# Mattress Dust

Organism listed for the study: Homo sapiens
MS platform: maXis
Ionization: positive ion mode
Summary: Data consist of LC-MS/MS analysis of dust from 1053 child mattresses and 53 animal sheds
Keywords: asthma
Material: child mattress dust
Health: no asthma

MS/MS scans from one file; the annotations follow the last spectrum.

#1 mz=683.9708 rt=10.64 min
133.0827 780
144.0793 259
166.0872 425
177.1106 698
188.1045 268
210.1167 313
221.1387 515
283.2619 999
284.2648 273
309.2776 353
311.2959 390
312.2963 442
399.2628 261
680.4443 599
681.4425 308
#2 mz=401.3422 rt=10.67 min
95.0863 79 C7H11+
107.0855 70 C8H11+
109.1019 75 C8H13+
123.1179 68 C9H15+
135.1173 76 C10H15+
145.1027 63 C11H13+
147.1178 92 C11H15+
157.1014 111 C12H13+
159.1169 129 C12H15+
161.0973 69 C11H13O+
163.1129 68 C11H15O+
175.1112 140 C12H15O+
189.1284 71 C13H17O+
197.1349 63
253.1967 60
365.3193 122 C27H41+ (2 H2O lost)
383.3299 252 C27H43O+ (H2O lost)
401.3421 999 precursor
#3 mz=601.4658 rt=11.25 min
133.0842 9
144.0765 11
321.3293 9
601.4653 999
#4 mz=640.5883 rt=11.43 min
255.2327 199 C16H31O2+
256.2358 34
269.2480 22
283.2643 999 C18H35O2+
284.2674 193
285.2696 24
297.2775 15
311.2953 185 C20H39O2+
312.2991 45
640.5867 246

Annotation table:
1 (683.9708): No annotation.
2 (401.3422): C27H45O2+; most likely C27H44O2 as [M+H]+. No structure assigned.
Ranked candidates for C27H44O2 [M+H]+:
- 7-Oxocholesterol, CC(C)CCCC(C)C1CCC2C3C(=O)C=C4CC(O)CCC4(C)C3CCC12C, p=38%
- CC(C)CCCC(C)C1CCC2C3C(=O)C=C4CCCC(O)C4(C)C3CCC12C, p=9%
- CC(C)CCCC(C)C1CCC2C3C(C=O)=C4CC(O)CCC4(C)C3CCC12C, p=6%
- CC(C)CCCC(C)C1CCC2C3CC=C4CC(O)CC(=O)C4(C)C3CCC12C, p=3%
- CC(C)CCCC(C)C1CCC2C3CC(=O)C4=CC(O)CCC4(C)C3CCC12C (in silico), p=3%
- none of these, p=41%
3 (601.4658): C32H66NaO8+; most likely C32H66O8 as [M+Na]+. No structure assigned. This ion alone may not settle the call.
4 (640.5883): Tentative composition C39H78NO5+.
